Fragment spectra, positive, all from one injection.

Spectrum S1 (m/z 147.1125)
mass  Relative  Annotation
58.065  6  C3H8N+
59.069  3
72.081  100  C4H10N+
73.084  45
75.092  5  C3H11N2+
84.081  18  C5H10N+
85.084  3
112.112  16
113.115  20
129.139  6
130.086  5  C6H12NO2+
130.142  8
The ion is C6H15N2O2+. Elutes at 18.4 min. Energy setting: 40.

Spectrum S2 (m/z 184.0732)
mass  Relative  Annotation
58.078  2
60.081  17  C3H10N+
71.073  4
84.097  3
86.096  100  C5H12N+
89.941  3
98.984  5  H4O4P+
102.913  3
104.107  4
125.000  82  C2H6O4P+
184.073  93  precursor
The ion is C5H15NO4P+. Elutes at 18.4 min. Energy setting: 40.

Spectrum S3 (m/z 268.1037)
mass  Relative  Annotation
116.978  3
129.935  3
136.062  100  C5H6N5+
162.057  3
193.063  3
The ion is C10H14N5O4+. Elutes at 18.3 min. Energy setting: 40.
Ranked candidates for C10H13N5O4 [M+H]+: Adenosine, Nc1ncnc2c1ncn2C1OC(CO)C(O)C1O, p=0.30 | 2-(hydroxymethyl)-5-(2-imino-1H-purin-9-yl)oxolane-3,4-diol, N=c1nc2c(c[nH]1)ncn2C1OC(CO)C(O)C1O, p=0.06 | not listed, p=0.64

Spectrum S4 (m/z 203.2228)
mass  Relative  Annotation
58.065  8  C3H8N+
70.065  5  C4H8N+
72.081  8  C4H10N+
75.096  4
84.081  15  C5H10N+
84.939  4
86.096  13
112.112  100
129.139  51  C7H17N2+ from *CCCCNCCCN
[M+H]+, C10H26N4, NCCCNCCCCNCCCN, Spermine [level 2]. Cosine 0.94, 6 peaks. Elutes at 18.4 min. Energy setting: 40.

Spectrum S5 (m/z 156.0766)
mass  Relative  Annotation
58.065  46  C3H8N+
72.081  9  C4H10N+
81.045  22  C4H5N2+
110.071  34  C5H8N3+
110.097  12
125.895  9
138.066  100  C6H8N3O+
140.143  21
156.077  47  precursor
Likely formula C6H9N3O2 ([M+H]+, ion C6H10N3O2+). Elutes at 18.5 min. Energy setting: 40.

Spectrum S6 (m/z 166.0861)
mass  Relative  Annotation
103.054  5  C8H7+
120.081  100  C8H10N+ phenylalanine immonium
124.087  3
131.049  3
Best structure, with high confidence: Phenylalanine, NC(Cc1ccccc1)C(=O)O (C9H11NO2, [M+H]+). Elutes at 18.5 min. Energy setting: 40.
Ranked candidates for C9H11NO2 [M+H]+: Phenylalanine, NC(Cc1ccccc1)C(=O)O, p=0.94 | not listed, p=0.06

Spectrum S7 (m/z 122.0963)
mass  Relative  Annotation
56.050  44  C3H6N+
57.034  20
57.053  3
74.060  3
78.034  3
80.049  11  C5H6N+
81.045  3
96.045  3
104.071  74
105.037  7
105.070  100  C8H9+
106.028  3
122.096  12  precursor
The ion is C8H12N+. Elutes at 18.5 min. Energy setting: 40.
Ranked candidates for C8H11N [M+H]+: Phenethylamine, NCCc1ccccc1, p=0.27 | not listed, p=0.73

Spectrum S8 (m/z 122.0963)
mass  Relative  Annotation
55.047  3
56.050  44  C3H6N+
57.034  21
62.018  3
77.071  3
80.049  8  C5H6N+
87.044  3
104.071  79
105.037  8
105.070  100  C8H9+
122.096  9  precursor
The ion is C8H12N+. Elutes at 18.3 min. Energy setting: 40.
Ranked candidates for C8H11N [M+H]+: Phenethylamine, NCCc1ccccc1, p=0.27 | not listed, p=0.73

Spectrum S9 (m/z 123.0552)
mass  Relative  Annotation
58.912  1
78.955  1
80.049  11  C5H6N+
96.044  3  C5H6NO+
104.071  2
105.069  2
106.029  1  C6H4NO+
106.073  3
123.055  100  precursor
Best structure, with high confidence: Nicotinamide, NC(=O)c1cccnc1 (C6H6N2O, [M+H]+). Elutes at 18.3 min. Energy setting: 40.
Ranked candidates for C6H6N2O [M+H]+: Nicotinamide, NC(=O)c1cccnc1, p=0.94 | not listed, p=0.06

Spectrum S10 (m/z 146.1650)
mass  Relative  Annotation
56.050  2
57.034  3
58.065  6  C3H8N+
72.081  100  C4H10N+ from *CCCCN
75.092  6  C3H11N2+
84.081  4
112.112  30
129.139  11  C7H17N2+
146.166  9  precursor
spermidine, C7H19N3, [M+H]+, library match (level 2). SMILES NCCCCNCCCN. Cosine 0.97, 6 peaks. Elutes at 18.3 min. Energy setting: 40.

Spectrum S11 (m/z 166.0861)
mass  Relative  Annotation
103.054  6  C8H7+
107.049  2  C7H7O+
120.081  100  C8H10N+
124.087  3
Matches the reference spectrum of Phenylalanine. Formula C9H11NO2, ion [M+H]+, structure NC(Cc1ccccc1)C(=O)O. Elutes at 18.3 min. Energy setting: 40.

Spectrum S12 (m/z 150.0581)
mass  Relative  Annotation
56.050  100  C3H6N+
61.011  44  C2H5S+
70.065  4
74.060  7  C3H8NO+
84.044  5  C4H6NO+
87.026  16  C4H7S+
88.076  7
102.055  28  C4H8NO2+
104.053  76  C4H10NS+
114.092  4
119.840  4
132.102  22
133.032  52  C5H9O2S+
150.057  6  precursor
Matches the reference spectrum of Methionine. Formula C5H11NO2S, ion [M+H]+, structure C(=O)(O)C(N)CCSC. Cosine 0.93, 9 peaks. Elutes at 18.4 min. Energy setting: 40.

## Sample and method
Species: Mus musculus
Acquired on: Thermo Q Exactive Orbitrap
Run details: extract: 80% methanol; material: T cells; chromatography: HILIC; XBridge Amide (100 x 4.6mm,3.5um)
